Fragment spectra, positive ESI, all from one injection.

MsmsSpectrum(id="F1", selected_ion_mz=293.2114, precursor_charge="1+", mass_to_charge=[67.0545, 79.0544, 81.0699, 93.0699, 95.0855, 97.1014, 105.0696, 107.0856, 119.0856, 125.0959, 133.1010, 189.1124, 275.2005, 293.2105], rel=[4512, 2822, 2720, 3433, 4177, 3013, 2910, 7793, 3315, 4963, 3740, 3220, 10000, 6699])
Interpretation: The ion is C18H29O3+. Likely class: Fatty Acyls. RT 297 s.

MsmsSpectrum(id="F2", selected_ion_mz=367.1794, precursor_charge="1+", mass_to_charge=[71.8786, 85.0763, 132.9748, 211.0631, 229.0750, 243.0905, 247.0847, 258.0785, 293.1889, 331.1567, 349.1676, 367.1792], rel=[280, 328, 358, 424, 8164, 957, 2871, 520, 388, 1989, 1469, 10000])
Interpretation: No annotation. RT 297 s.

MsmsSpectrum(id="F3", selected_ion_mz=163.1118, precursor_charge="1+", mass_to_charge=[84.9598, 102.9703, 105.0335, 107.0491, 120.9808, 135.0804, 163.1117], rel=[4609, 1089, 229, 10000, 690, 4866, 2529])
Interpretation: The ion is C11H15O+. RT 301 s.

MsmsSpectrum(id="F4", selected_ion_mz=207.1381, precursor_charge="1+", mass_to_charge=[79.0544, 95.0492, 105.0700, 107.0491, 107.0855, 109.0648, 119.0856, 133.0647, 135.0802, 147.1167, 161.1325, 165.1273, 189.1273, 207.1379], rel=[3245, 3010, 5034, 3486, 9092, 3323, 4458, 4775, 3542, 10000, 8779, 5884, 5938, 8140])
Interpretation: The ion is C13H19O2+. RT 307 s.

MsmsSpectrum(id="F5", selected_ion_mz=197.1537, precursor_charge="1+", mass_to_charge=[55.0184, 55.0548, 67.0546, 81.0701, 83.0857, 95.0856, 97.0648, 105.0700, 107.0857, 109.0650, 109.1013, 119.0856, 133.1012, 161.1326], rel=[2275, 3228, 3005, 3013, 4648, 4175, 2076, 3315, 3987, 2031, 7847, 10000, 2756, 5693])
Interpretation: The ion is C12H21O2+. RT 309 s.

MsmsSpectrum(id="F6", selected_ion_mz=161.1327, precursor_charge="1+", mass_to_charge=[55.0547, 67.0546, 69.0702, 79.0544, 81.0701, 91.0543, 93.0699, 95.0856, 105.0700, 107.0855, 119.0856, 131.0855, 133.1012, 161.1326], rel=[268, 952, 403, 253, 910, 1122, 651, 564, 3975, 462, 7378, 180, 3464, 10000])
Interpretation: The ion is C12H17+. Co-elutes with F4, which gives this ion as a fragment: possibly formed in the source. RT 310 s.

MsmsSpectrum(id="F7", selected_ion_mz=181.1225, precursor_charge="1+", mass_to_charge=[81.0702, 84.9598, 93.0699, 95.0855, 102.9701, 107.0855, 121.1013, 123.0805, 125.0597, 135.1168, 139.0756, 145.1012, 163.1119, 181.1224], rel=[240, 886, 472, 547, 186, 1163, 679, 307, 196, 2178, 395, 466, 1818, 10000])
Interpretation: Level 2: Dihydroactinidiolide | C11H16O2 | [M+H]+ | CC1(C)CCCC2(C)OC(=O)C=C12 Stereochemistry is not determined. RT 313 s.

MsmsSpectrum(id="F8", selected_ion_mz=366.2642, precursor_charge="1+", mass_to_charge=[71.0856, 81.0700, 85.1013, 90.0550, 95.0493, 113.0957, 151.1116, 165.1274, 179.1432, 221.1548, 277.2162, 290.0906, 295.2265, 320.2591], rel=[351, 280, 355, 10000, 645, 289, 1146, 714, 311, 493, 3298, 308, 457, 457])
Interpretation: C21H36NO4+; most likely C21H35NO4 as [M+H]+. No structure assigned. Likely class: Carboxylic acids and derivatives. RT 320 s.
Possible structures for C21H35NO4 [M+H]+ (probability): CCCCCc1ccc(CCCCCCCCC(=O)NC(C)C(=O)O)o1 (in silico) (16%); CCCCCCc1ccc(CCCCCCCC(=O)NC(C)C(=O)O)o1 (in silico) (4%); CCCCCc1cc(C)c(CCCCCCCC(=O)NC(C)C(=O)O)o1 (in silico) (3%); something else (77%)

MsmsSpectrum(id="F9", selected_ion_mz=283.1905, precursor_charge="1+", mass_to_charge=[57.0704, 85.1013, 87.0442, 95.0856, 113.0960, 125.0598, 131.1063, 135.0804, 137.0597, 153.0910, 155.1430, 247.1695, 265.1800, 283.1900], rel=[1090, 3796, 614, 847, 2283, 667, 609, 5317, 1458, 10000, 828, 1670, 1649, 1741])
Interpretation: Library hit: 8-hydroxy-2-[(1S)-1-hydroxyheptyl]-2,3,4,6,7,8-hexahydrochromen-5-one; C16H26O4; [M+H]+; CCCCCCC(O)C1CCC2=C(O1)C(O)CCC2=O. Isomers are not excluded. Belongs to Organoheterocyclic compounds / Benzopyrans. RT 321 s.

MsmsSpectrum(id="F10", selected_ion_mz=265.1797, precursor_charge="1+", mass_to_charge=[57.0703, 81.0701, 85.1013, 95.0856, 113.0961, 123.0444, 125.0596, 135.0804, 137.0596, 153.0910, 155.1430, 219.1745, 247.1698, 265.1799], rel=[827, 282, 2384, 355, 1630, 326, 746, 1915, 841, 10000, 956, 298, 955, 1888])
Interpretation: The ion is C16H25O3+. Possibly an in-source product of F9. RT 323 s.

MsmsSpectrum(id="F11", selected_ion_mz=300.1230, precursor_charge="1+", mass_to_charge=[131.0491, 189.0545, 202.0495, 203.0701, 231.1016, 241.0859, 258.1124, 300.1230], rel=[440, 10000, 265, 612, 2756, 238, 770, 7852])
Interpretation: C17H18NO4+ fits the precursor and fragments; [M+H]+ of C17H17NO4. Structure not assigned. RT 324 s.

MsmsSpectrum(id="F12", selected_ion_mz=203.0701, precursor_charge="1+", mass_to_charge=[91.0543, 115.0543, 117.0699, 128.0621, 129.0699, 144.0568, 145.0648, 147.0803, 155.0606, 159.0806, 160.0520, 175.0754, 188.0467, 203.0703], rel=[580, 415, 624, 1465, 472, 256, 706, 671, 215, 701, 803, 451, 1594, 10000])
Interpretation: The ion is C12H11O3+. RT 325 s.

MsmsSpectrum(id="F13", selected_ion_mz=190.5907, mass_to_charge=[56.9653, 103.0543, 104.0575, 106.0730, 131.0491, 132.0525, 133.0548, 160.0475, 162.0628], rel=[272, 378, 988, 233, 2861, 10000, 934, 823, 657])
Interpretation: Unassigned. RT 327 s.

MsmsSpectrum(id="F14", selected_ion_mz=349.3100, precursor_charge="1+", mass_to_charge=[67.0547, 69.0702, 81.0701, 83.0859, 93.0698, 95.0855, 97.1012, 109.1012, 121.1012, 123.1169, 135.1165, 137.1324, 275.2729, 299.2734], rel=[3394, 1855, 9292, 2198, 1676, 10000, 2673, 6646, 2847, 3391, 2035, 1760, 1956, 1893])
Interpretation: The ion is C23H41O2+. RT 334 s.

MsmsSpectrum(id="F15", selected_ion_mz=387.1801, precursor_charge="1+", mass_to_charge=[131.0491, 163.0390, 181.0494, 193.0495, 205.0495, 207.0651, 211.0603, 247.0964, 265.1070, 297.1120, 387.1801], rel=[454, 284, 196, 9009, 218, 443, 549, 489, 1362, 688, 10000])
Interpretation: C22H27O6+; most likely C22H26O6 as [M+H]+. No structure assigned. RT 334 s.
Possible structures for C22H26O6 [M+H]+ (probability): COc1cc(OC)c2c(c1CC(O)C(C)(C)O)OC(c1ccccc1)CC2=O (43%); something else (57%)

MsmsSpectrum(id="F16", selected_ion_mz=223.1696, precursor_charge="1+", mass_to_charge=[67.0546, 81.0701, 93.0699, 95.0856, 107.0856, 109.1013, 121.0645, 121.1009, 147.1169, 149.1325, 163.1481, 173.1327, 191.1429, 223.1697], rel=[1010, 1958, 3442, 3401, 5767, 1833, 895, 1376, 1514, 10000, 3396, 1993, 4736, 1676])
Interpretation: The ion is C14H23O2+. RT 342 s.

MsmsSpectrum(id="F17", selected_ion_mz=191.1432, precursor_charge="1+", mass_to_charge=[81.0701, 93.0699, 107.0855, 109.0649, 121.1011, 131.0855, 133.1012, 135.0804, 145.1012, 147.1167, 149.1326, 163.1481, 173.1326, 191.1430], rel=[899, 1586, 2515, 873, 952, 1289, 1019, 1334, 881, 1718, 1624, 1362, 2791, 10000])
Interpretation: The ion is C13H19O+. Possibly an in-source product of F16. RT 343 s.

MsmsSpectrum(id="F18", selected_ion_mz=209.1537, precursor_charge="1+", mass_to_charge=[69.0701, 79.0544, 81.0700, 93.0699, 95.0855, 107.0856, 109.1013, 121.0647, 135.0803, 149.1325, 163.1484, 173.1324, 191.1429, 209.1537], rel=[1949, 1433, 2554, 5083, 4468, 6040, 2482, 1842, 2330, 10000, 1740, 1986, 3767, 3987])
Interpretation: The ion is C13H21O2+. RT 344 s.

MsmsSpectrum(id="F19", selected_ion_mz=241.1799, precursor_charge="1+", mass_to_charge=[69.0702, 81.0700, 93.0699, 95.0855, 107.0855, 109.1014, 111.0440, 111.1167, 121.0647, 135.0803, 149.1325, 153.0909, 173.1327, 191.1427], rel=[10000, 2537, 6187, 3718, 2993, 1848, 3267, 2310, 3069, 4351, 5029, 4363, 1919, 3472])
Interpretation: The ion is C14H25O3+. RT 345 s.

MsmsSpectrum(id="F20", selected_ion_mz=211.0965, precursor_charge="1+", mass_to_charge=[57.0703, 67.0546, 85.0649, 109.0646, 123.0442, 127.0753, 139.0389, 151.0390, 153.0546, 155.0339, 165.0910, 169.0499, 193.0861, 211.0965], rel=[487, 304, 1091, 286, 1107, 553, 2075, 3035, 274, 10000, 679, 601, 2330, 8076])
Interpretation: Tentative: phlorisovalerophenone (C11H14O4, [M+H]+), CC(C)CC(=O)c1c(O)cc(O)cc1O, or a close isomer. RT 348 s.

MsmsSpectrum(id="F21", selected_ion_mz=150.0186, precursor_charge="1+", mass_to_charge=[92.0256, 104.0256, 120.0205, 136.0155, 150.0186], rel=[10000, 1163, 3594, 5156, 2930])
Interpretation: Best ion formula, uncertain: C7H4NO3+. RT 356 s.

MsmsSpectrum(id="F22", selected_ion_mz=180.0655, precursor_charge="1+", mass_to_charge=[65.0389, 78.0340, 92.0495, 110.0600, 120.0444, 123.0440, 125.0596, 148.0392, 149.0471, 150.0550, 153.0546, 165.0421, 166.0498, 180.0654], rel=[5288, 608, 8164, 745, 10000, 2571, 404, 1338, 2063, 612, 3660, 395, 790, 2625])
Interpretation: The ion is C9H10NO3+. RT 364 s.

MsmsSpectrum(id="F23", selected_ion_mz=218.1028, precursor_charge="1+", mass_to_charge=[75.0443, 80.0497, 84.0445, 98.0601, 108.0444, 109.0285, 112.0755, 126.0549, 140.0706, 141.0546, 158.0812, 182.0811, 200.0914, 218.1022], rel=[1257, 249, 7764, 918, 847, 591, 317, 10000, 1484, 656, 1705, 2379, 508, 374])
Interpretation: The ion is C9H16NO5+. RT 385 s.

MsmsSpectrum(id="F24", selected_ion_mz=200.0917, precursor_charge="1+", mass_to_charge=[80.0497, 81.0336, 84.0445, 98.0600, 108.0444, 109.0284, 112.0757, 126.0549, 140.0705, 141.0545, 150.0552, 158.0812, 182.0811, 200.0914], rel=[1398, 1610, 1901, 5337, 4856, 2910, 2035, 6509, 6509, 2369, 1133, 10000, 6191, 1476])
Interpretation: The ion is C9H14NO4+. RT 387 s.

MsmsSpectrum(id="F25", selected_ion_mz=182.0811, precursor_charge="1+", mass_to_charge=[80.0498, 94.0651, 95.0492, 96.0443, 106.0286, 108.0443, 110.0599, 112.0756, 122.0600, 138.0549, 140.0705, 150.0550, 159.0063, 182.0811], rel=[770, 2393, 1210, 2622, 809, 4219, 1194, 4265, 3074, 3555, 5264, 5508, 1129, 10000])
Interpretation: The ion is C9H12NO3+. Possibly formed in the source. RT 387 s.

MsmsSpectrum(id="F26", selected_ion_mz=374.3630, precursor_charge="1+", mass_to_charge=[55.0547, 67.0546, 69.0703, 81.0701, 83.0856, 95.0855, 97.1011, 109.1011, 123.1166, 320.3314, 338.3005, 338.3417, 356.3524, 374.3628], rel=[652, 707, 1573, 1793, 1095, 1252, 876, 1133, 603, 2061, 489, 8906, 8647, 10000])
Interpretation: The ion is C22H48NO3+. RT 400 s.

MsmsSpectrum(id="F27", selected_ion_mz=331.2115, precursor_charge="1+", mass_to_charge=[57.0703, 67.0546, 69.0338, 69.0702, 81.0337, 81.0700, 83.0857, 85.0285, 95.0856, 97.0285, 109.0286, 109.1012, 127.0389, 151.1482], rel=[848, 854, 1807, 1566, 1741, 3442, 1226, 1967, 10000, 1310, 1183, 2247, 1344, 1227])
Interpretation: The ion is C17H31O6+. RT 400 s.

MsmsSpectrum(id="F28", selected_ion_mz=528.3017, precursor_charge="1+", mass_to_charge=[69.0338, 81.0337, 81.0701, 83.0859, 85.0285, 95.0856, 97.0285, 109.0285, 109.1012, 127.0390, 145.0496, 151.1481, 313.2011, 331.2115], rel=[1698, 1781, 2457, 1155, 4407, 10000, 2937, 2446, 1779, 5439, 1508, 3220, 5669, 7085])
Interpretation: C23H46NO12+; most likely C23H42O12 as [M+NH4]+. No structure assigned. RT 403 s.
Possible structures for C23H42O12 [M+NH4]+ (probability): CC(C)CCCCCCCC(=O)OCC1OC(OC2OC(CO)C(O)C(O)C2O)C(O)C(O)C1O (9%); CCCCCCCCCCC(=O)OCC1OC(OC2(CO)OC(CO)C(O)C2O)C(O)C(O)C1O (4%); something else (87%)

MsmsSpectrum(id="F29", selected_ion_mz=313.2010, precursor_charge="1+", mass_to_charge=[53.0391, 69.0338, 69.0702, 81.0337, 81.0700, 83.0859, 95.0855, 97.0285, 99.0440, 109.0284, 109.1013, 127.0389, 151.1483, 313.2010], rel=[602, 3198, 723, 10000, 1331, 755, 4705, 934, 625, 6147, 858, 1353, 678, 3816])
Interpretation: The ion is C17H29O5+. RT 403 s.
Possible structures for C17H32O7 [M+H-2H2O]+ (probability): CCCCCCCCCCC(=O)OC1C(O)C(O)C(O)C(O)C1O (17%); something else (83%)

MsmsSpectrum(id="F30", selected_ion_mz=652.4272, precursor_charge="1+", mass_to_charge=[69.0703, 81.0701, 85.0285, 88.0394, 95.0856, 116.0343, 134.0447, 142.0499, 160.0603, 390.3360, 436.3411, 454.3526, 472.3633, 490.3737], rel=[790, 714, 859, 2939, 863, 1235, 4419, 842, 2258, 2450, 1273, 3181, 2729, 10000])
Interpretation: The ion is C32H62NO12+. RT 407 s.

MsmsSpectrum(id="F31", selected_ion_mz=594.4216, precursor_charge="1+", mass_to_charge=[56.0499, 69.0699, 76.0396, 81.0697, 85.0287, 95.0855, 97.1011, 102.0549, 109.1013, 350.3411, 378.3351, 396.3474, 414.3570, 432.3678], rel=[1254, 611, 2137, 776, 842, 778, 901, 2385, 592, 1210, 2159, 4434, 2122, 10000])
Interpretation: C30H59NO10, seen as [M+H]+. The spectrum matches 2-[[3,21-dihydroxy-20-[3,4,5-trihydroxy-6-(hydroxymethyl)oxan-2-yl]oxydocosan-2-yl]amino]acetic acid, CC(O)C(CCCCCCCCCCCCCCCCC(O)C(C)NCC(=O)O)OC1OC(CO)C(O)C(O)C1O (MSI level 2). Chain, branch and double-bond positions are not determined. RT 409 s.

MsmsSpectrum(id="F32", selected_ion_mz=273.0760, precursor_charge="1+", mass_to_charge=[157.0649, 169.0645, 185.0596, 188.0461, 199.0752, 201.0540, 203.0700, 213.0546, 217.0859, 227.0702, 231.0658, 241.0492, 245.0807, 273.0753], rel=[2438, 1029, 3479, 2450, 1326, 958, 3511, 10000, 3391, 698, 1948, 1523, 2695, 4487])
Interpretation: The ion is C15H13O5+. RT 413 s.

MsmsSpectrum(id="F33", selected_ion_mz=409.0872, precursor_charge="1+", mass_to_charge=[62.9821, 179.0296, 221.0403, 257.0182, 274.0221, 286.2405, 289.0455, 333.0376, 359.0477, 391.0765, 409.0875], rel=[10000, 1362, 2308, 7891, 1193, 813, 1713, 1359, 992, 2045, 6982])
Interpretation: No confident match or formula. RT 414 s.

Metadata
Acquired on: Q Exactive
Preparation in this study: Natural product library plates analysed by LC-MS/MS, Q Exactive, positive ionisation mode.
Material: natural product library plate
Method: Q Exactive, positive mode
Study: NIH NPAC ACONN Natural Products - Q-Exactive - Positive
